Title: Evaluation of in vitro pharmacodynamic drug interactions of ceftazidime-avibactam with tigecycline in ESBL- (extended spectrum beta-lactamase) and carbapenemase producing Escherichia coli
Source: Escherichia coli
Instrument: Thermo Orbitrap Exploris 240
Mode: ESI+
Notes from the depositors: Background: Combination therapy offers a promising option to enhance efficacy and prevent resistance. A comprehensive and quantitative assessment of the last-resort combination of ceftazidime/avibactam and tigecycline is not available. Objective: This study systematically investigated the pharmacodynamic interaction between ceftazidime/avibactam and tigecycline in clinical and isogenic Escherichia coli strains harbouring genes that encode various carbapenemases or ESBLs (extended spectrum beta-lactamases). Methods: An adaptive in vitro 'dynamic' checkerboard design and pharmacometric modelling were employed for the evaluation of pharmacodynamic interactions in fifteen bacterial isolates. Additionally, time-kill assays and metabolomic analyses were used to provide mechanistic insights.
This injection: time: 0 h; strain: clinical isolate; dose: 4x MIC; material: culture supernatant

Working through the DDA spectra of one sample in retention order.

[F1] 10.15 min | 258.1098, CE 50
STRONG (above 25% of base peak) | 84.044 [C4H6NO+], 84.081 [C5H10N+], 104.107 [C5H14NO+], 129.102
WEAK (below 25%) | 56.049 [C3H6N+], 60.081 [C3H10N+], 71.073, 86.096 [C5H12N+], 98.984, 102.055 [C4H8NO2+], 125.000 [C2H6O4P+], 130.086 [C6H12NO2+], 147.113, 157.097, 184.073 [C5H15NO4P+ loss of C3H6O2]
Assignment: Composition C8H21NO6P+; not identified further. (p = 0.99)

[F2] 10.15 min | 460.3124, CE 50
STRONG (above 25% of base peak) | 72.081 [C4H10N+], 84.081 [C5H10N+], 86.096 [C5H12N+], 129.102 [C6H13N2O+], 248.160 [C10H22N3O4+]
WEAK (below 25%) | 55.054 [C4H7+], 56.049, 69.070 [C5H9+], 70.065 [C4H8N+], 74.060 [C3H8NO+], 84.044, 101.107 [C5H13N2+], 130.086 [C6H12NO2+], 147.113 [C6H15N2O2+], 185.165 [C10H21N2O+], 213.160 [C11H21N2O2+], 230.150 [C10H20N3O3+], 361.244, 460.313 [C21H42N5O6+ (precursor)]
Assignment: Likely formula C21H41N5O6 ([M+H]+, ion C21H42N5O6+). Class: Polypeptides. (p = 1.00).
Chance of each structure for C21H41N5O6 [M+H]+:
CCC(C)C(NC(=O)C(N)C(C)C)C(=O)NC(C(=O)NC(CCCCN)C(=O)O)C(C)O (in silico), p=0.14
other, p=0.86

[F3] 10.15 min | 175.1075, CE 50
STRONG (above 25% of base peak) | 84.081 [C5H10N+ loss of C2H5NO3]
WEAK (below 25%) | 56.050 [C3H6N+], 67.054 [C5H7+], 70.065 [C4H8N+], 72.081 [C4H10N+], 85.065, 112.076 [C6H10NO+ loss of CH5NO2], 129.102 [C6H13N2O+ loss of CH2O2], 130.086 [C6H12NO2+ loss of CH3NO], 158.081
Assignment: Likely formula C7H14N2O3 ([M+H]+, ion C7H15N2O3+). Class: Carboxylic acids and derivatives. (p = 0.97).
Chance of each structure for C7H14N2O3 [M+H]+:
N-epsilon-Formyl-L-lysine, NC(CCCCNC=O)C(=O)O, p=0.10
N2-Formyl Lysine, NCCCCC(NC=O)C(=O)O, p=0.03
other, p=0.87

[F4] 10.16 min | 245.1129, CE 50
STRONG (above 25% of base peak) | 70.065 [C4H8N+]
Assignment: Composition C10H17N2O5+; not identified further. Class: Carboxylic acids and derivatives. May be an in-source fragment. (p = 1.00)

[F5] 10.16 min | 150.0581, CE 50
STRONG (above 25% of base peak) | 56.049 [C3H6N+ loss of C2H6O2S], 61.011 [C2H5S+ loss of C3H7NO2], 104.053 [C4H10NS+ loss of CH2O2]
WEAK (below 25%) | 74.024 [C2H4NO2+ loss of C3H8S], 74.060 [C3H8NO+ loss of C2H4OS], 84.045 [C4H6NO+ loss of CH6OS], 85.029 [C4H5O2+ loss of CH7NS], 87.026 [C4H7S+ loss of CH5NO2], 102.055 [C4H8NO2+ loss of CH4S], 133.032 [C5H9O2S+ loss of NH3]
Assignment: Neutral formula C5H11NO2S ([M+H]+); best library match Methionine, SMILES CSCCC(N)C(=O)O. Class: Organic acids and derivatives / Carboxylic acids and derivatives.

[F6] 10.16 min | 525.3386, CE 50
STRONG (above 25% of base peak) | 70.065 [C4H8N+], 244.165 [C11H22N3O3+], 341.218 [C16H29N4O4+]
WEAK (below 25%) | 84.081 [C5H10N+], 86.096 [C5H12N+], 98.060 [C5H8NO+], 126.055, 129.102 [C6H13N2O+], 130.086 [C6H12NO2+], 147.113 [C6H15N2O2+], 153.102, 157.134 [C8H17N2O+], 226.156
Assignment: Likely formula C25H44N6O6 ([M+H]+, ion C25H45N6O6+). Class: Polypeptides. (p = 1.00).
Chance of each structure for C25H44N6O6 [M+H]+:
CCC(C)C(NC(=O)C(C)N)C(=O)N1CCCC1C(=O)N1CCCC1C(=O)NC(CCCCN)C(=O)O (in silico), p=0.15
CC(C)CC(NC(=O)C(C)N)C(=O)N1CCCC1C(=O)N1CCCC1C(=O)NC(CCCCN)C(=O)O (in silico), p=0.09
other, p=0.76

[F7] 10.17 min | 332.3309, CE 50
STRONG (above 25% of base peak) | 58.065 [C3H8N+], 70.065 [C4H8N+], 91.054 [C7H7+], 332.332 [C23H42N+ (precursor)]
WEAK (below 25%) | 84.081 [C5H10N+], 86.096, 129.102, 158.117, 240.268 [C16H34N+ loss of C7H8]
Assignment: Composition C23H42N+; not identified further. Class: Benzene and substituted derivatives. (p = 1.00)

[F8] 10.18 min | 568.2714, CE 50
STRONG (above 25% of base peak) | 70.065 [C4H8N+], 127.086 [C6H11N2O+]
WEAK (below 25%) | 86.060 [C4H8NO+], 141.102, 155.081 [C7H11N2O2+], 171.076 [C7H11N2O3+], 244.130, 268.129, 414.199, 511.251
Assignment: Likely formula C24H37N7O9 ([M+H]+, ion C24H38N7O9+). Class: Polypeptides. (p = 1.00).
Chance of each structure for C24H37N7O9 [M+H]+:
CC(NC(=O)C1CCCN1C(=O)CNC(=O)C1CC(O)CN1C(=O)C1CCCN1C(=O)CN)C(=O)NCC(=O)O (in silico), p=0.18
other, p=0.82

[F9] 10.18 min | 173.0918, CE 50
STRONG (above 25% of base peak) | 56.049 [C3H6N+], 70.065 [C4H8N+], 84.081 [C5H10N+ loss of C2H3NO3], 116.071 [C5H10NO2+ loss of C2H3NO], 127.087 [C6H11N2O+ loss of CH2O2]
WEAK (below 25%) | 44.049 [C2H6N+], 66.964, 67.054 [C5H7+], 82.065 [C5H8N+ loss of C2H5NO3], 84.044 [C4H6NO+ loss of C3H7NO2], 98.060 [C5H8NO+ loss of C2H5NO2], 100.076 [C5H10NO+ loss of C2H3NO2], 110.060 [C6H8NO+ loss of CH5NO2], 152.075
Assignment: Composition C7H13N2O3+; not identified further. Class: Carboxylic acids and derivatives. (p = 1.00)

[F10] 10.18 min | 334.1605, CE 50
STRONG (above 25% of base peak) | 60.045 [C2H6NO+], 70.065 [C4H8N+], 72.081 [C4H10N+], 84.081 [C5H10N+], 86.060 [C4H8NO+], 159.113 [C7H15N2O2+], 186.057, 297.199
WEAK (below 25%) | 173.835
Assignment: Likely formula C13H23N3O7 ([M+H]+, ion C13H24N3O7+). (p = 0.94).
Chance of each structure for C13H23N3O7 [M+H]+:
Ser-Val-Glu, CC(C)C(NC(=O)C(N)CO)C(=O)NC(CCC(=O)O)C(=O)O, p=0.12
Val-Ser-Glu, CC(C)C(N)C(=O)NC(CO)C(=O)NC(CCC(=O)O)C(=O)O, p=0.04
other, p=0.84

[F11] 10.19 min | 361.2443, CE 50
STRONG (above 25% of base peak) | 84.081 [C5H10N+], 129.102 [C6H13N2O+]
WEAK (below 25%) | 70.065 [C4H8N+], 72.081 [C4H10N+], 74.060 [C3H8NO+], 84.044 [C4H6NO+], 86.097 [C5H12N+], 130.087 [C6H12NO2+], 147.114, 305.164
Assignment: Likely formula C16H32N4O5 ([M+H]+, ion C16H33N4O5+). Class: Polypeptides. (p = 0.99).
Chance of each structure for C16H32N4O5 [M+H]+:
Thr-Lys-Leu, CC(C)CC(NC(=O)C(CCCCN)NC(=O)C(N)C(C)O)C(=O)O, p=0.27
Thr-Lys-Ile, CCC(C)C(NC(=O)C(CCCCN)NC(=O)C(N)C(C)O)C(=O)O, p=0.05
other, p=0.68

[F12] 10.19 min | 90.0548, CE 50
STRONG (above 25% of base peak) | 44.049 [C2H6N+ loss of CH2O2]
WEAK (below 25%) | 90.055 [C3H8NO2+ (precursor)]
Assignment: Likely formula C3H7NO2 ([M+H]+, ion C3H8NO2+). Class: Carboxylic acids and derivatives. (p = 1.00).
Chance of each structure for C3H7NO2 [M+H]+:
Alanine, CC(N)C(=O)O, p=0.28
Sarcosine, CNCC(=O)O, p=0.15
other, p=0.57
